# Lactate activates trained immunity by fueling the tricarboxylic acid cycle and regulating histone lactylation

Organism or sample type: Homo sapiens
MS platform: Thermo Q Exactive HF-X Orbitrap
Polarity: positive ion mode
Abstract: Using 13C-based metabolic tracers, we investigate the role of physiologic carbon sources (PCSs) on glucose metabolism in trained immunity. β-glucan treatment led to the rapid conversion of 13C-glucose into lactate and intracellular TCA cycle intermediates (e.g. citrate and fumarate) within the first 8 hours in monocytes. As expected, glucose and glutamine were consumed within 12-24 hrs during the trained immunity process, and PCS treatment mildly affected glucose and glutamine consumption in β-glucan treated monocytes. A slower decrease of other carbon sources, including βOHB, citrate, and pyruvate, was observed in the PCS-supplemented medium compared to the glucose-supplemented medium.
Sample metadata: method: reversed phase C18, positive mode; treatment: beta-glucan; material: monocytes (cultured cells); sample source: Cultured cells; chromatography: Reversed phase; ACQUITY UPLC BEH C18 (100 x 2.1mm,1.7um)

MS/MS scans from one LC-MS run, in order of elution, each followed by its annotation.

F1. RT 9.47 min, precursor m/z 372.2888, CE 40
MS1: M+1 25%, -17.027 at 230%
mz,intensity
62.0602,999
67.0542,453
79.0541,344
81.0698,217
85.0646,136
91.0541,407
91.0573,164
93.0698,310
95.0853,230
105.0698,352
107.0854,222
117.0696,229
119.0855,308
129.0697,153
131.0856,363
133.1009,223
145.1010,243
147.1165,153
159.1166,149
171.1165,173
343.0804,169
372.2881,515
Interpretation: Peaks explained: 131.0856 C10H11+, 91.0541 C7H7+, 67.0542 C5H7+, 62.0602 C2H8NO+. Fragments are those of a N-acylethanolamine. Mass fits NAE 22:6, C24H37NO2, as [M+H]+. Double-bond position and branching are not determined.

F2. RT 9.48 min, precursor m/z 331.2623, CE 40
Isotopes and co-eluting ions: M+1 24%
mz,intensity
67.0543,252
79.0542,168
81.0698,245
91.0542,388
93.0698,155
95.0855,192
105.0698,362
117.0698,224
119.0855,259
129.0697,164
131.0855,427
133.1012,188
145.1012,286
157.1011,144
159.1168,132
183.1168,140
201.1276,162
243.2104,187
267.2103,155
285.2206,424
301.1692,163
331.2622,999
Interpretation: Fragment formulas: 285.2206 C20H29O+, 131.0855 C10H11+, 105.0698 C8H9+, 91.0542 C7H7+. Composition C22H35O2+; not identified further.

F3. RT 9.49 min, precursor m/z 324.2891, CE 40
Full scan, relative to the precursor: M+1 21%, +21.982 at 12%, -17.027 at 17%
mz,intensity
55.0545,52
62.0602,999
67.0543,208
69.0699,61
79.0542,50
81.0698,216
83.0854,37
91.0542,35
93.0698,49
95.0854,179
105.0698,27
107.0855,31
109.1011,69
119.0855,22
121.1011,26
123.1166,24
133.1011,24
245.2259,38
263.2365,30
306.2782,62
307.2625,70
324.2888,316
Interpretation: [M+H]+ of NAE 18:2, C20H37NO2.

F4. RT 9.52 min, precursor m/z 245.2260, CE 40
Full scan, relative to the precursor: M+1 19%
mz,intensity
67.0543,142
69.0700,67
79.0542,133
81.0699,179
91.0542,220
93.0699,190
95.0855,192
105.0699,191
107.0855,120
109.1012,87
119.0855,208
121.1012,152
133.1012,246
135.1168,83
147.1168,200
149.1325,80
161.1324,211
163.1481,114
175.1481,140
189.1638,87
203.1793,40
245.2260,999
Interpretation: Peaks explained: 161.1324 C12H17+, 133.1012 C10H13+, 119.0855 C9H11+, 91.0542 C7H7+. Composition C18H29+; not identified further.

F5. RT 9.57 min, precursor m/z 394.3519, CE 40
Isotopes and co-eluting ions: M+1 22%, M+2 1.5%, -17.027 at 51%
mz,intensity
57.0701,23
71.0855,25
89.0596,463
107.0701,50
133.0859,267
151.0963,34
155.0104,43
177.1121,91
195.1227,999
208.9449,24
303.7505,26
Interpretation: Fragments: 195.1227 C8H19O5+, 107.0701 C4H11O3+. Ion C21H48NO5+, likely [M+NH4]+ of C21H44O5; structure open. Likely class: Organooxygen compounds.
Chance of each structure for C21H44O5 [M+NH4]+: 2-[2-[2-(2-tridecoxyethoxy)ethoxy]ethoxy]ethanol, CCCCCCCCCCCCCOCCOCCOCCOCCO, p=0.13; 2-[2-[2-(2-tridecan-7-yloxyethoxy)ethoxy]ethoxy]ethanol, CCCCCCC(CCCCCC)OCCOCCOCCOCCO, p=0.06; CCCCCCCCCCCC(C)OCCOCCOCCOCCO (in silico), p=0.04; none of these, p=0.77

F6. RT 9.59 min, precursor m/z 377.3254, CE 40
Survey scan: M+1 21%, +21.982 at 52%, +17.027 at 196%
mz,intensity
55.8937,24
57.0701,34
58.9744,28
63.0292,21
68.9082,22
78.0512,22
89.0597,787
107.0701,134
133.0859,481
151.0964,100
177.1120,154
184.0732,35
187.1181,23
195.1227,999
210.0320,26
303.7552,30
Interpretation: Peaks explained: 195.1227 C8H19O5+, 151.0964 C6H15O4+, 107.0701 C4H11O3+. Ion C21H45O5+, likely [M+H]+ of C21H44O5; structure open.
Chance of each structure for C21H44O5 [M+H]+: 2-[2-[2-(2-tridecoxyethoxy)ethoxy]ethoxy]ethanol, CCCCCCCCCCCCCOCCOCCOCCOCCO, p=0.46; 2-[2-[2-[2-(11-methyldodecoxy)ethoxy]ethoxy]ethoxy]ethanol, CC(C)CCCCCCCCCCOCCOCCOCCOCCO, p=0.03; none of these, p=0.51

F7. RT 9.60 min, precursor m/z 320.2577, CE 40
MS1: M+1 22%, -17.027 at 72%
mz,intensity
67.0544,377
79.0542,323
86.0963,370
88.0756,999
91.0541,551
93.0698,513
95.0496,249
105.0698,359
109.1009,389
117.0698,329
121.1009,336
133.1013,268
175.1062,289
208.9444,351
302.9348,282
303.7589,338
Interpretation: Composition C20H34NO2+; not identified further.

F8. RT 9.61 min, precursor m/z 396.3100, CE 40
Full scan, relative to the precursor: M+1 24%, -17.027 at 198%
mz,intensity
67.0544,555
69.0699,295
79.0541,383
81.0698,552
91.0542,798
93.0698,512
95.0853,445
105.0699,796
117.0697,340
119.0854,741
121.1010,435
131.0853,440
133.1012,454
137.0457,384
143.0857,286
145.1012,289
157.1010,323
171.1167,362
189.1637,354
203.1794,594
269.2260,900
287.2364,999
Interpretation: Main product ions: 287.2364 C20H31O+, 269.2260 C20H29+, 91.0542 C7H7+. Composition C23H42NO4+; not identified further.

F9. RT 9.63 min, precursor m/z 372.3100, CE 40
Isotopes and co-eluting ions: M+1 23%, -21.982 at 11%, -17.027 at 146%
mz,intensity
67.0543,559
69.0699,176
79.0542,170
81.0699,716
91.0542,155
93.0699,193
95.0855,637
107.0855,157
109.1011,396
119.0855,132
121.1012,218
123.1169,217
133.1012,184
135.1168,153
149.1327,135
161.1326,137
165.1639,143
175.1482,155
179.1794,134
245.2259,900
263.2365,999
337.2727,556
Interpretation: Fragments: 263.2365 C18H31O+, 245.2259 C18H29+, 81.0699 C6H9+. Level 3: C21H38O4 | [M+NH4]+ | MG 18:2 or isomer. Double-bond position and branching are not determined.

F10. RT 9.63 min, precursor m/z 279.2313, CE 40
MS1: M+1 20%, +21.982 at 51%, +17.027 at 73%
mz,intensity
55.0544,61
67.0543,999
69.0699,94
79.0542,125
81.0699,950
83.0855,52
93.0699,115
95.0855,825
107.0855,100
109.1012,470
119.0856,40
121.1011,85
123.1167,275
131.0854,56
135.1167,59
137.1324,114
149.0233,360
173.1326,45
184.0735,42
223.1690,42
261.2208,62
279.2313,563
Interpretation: Fragments: 109.1012 C8H13+, 95.0855 C7H11+, 81.0699 C6H9+, 67.0543 C5H7+. Composition C18H31O2+; not identified further. Likely class: Fatty Acyls.

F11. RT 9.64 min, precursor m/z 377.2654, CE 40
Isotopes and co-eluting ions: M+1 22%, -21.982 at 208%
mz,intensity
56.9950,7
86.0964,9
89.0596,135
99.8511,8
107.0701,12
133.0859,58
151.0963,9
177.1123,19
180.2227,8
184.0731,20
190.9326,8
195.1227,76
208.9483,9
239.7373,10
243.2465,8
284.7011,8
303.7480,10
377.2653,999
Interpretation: [M+Na]+ of MG 18:2, C21H38O4. This ion alone may not settle the call.

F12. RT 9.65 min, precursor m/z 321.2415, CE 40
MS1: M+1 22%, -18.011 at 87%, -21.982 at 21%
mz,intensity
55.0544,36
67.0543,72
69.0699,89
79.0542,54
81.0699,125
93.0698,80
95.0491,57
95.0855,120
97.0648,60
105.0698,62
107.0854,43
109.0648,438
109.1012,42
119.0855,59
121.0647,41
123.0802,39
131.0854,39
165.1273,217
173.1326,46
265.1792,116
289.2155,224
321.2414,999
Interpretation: Fragment formulas: 289.2155 C19H29O2+, 109.0648 C7H9O+. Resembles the [M+H]+ spectrum of FA 18:3 methyl ester (m/z 293.2475); the precursor differs by +CO. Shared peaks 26, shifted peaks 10. Formula C20H32O3, [M+H]+. The scaffold is a hypothesis.

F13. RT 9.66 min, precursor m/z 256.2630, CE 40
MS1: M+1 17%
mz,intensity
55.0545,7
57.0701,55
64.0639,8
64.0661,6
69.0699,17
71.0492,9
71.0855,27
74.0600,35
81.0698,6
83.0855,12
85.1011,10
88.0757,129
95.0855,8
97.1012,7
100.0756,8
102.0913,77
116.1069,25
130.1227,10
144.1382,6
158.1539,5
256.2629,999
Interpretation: Fragment formulas: 102.0913 C5H12NO+, 88.0757 C4H10NO+, 74.0600 C3H8NO+, 57.0701 C4H9+. Level 2: Palmitamide | C16H33NO | [M+H]+ | CCCCCCCCCCCCCCCC(N)=O Chain, branch and double-bond positions are not determined.

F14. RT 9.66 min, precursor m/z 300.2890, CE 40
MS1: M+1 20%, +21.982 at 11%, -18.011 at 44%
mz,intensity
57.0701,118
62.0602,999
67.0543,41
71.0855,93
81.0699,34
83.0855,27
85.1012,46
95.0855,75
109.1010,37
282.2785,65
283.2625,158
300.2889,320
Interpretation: Fragments: 283.2625 C18H35O2+, 62.0602 C2H8NO+, 57.0701 C4H9+. [M+H]+ of Palmitoylethanolamide (C18H37NO2); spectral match. CCCCCCCCCCCCCCCC(=O)NCCO Chain isomers are possible.

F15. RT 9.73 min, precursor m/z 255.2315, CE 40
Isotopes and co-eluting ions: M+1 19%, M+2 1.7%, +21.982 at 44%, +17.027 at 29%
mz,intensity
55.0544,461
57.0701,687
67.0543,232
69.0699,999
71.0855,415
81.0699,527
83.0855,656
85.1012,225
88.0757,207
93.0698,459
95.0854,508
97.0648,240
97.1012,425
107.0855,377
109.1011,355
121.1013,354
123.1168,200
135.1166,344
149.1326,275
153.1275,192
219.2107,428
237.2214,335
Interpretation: Fragments: 69.0699 C5H9+, 57.0701 C4H9+. Composition C16H31O2+; not identified further. Likely class: Fatty Acyls.

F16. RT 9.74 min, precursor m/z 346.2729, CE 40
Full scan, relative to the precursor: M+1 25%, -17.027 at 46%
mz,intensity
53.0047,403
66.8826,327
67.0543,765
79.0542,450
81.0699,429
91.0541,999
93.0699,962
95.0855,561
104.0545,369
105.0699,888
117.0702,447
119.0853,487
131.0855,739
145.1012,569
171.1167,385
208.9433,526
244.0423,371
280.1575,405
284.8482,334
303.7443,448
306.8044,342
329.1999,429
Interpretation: Fragment formulas: 93.0699 C7H9+, 91.0541 C7H7+. Composition C22H36NO2+; not identified further.

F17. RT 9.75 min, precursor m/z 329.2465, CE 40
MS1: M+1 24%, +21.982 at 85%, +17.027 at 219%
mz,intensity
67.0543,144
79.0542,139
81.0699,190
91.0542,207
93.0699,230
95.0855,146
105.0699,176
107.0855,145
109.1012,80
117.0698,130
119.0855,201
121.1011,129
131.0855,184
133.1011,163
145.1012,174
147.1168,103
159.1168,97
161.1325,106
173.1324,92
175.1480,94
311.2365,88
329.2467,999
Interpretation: Composition C22H33O2+; not identified further.

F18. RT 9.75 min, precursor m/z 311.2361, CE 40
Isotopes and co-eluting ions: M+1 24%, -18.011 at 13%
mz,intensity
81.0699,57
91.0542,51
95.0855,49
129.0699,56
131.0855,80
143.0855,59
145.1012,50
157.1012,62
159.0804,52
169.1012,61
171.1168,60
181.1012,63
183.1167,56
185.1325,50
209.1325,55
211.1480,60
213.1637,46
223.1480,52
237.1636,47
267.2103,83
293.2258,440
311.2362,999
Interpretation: Peaks explained: 293.2258 C22H29+, 267.2103 C20H27+, 131.0855 C10H11+. Composition C22H31O+; not identified further.

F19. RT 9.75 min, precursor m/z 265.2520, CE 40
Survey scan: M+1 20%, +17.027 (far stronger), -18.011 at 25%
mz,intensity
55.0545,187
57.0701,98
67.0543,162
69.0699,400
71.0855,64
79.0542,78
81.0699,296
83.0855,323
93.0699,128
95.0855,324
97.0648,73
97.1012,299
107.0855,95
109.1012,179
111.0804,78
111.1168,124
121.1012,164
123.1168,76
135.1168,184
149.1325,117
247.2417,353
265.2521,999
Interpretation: Fragments: 247.2417 C18H31+, 97.1012 C7H13+, 95.0855 C7H11+, 83.0855 C6H11+, 81.0699 C6H9+, 69.0699 C5H9+. Composition C18H33O+; not identified further.

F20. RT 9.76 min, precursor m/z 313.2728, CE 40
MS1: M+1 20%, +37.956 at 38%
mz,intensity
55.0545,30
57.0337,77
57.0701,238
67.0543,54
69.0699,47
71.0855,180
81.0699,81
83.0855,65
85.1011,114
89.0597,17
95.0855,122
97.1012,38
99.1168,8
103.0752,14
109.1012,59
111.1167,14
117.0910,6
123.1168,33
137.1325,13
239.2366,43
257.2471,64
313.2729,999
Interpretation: Fragments: 95.0855 C7H11+, 85.1011 C6H13+, 81.0699 C6H9+, 71.0855 C5H11+, 57.0701 C4H9+, 57.0337 C3H5O+. Composition C19H37O3+; not identified further. Likely class: Glycerolipids.

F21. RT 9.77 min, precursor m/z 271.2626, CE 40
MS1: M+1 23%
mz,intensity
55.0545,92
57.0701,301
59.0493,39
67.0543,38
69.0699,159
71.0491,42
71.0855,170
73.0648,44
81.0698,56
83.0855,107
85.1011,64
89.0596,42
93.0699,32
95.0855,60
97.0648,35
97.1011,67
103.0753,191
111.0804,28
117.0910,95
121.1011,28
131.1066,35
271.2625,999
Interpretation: Main product ions: 117.0910 C6H13O2+, 103.0753 C5H11O2+, 83.0855 C6H11+, 71.0855 C5H11+, 69.0699 C5H9+, 57.0701 C4H9+. Ion C17H35O2+, likely [M+H]+ of C17H34O2; structure open.
Chance of each structure for C17H34O2 [M+H]+: Methyl hexadecanoate, CCCCCCCCCCCCCCCC(=O)OC, p=0.19; none of these, p=0.81

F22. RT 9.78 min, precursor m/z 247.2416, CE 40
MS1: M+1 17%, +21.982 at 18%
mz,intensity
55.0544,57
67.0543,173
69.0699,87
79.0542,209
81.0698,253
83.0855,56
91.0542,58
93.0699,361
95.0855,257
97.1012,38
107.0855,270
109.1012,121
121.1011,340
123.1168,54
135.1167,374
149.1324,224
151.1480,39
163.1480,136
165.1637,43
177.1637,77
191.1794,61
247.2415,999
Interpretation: Assigned ions: 135.1167 C10H15+, 93.0699 C7H9+. Composition C18H31+; not identified further. Possibly an in-source product of F19.

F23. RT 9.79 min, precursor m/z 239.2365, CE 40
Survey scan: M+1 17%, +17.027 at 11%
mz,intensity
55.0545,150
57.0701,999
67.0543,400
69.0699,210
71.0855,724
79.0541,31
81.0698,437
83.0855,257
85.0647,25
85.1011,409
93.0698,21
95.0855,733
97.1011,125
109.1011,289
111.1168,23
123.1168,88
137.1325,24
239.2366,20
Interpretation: Peaks explained: 95.0855 C7H11+, 85.1011 C6H13+, 81.0698 C6H9+, 71.0855 C5H11+, 67.0543 C5H7+, 57.0701 C4H9+. Composition C16H31O+; not identified further. Likely class: Fatty Acyls.

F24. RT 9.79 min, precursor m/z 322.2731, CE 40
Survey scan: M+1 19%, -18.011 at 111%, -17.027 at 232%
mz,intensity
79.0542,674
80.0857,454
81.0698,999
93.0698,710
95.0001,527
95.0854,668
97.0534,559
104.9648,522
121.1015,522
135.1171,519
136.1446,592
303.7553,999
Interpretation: Fragments: 135.1171 C10H15+, 121.1015 C9H13+, 95.0854 C7H11+, 93.0698 C7H9+, 81.0698 C6H9+, 79.0542 C6H7+. Composition C20H36NO2+; not identified further.

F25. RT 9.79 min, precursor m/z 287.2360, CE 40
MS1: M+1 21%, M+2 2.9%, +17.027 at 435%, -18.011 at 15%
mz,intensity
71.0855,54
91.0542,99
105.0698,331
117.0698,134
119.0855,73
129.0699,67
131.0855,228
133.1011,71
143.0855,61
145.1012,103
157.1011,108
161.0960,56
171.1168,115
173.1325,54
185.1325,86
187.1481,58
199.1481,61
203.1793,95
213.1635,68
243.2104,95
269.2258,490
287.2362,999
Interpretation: Composition C20H31O+; not identified further.
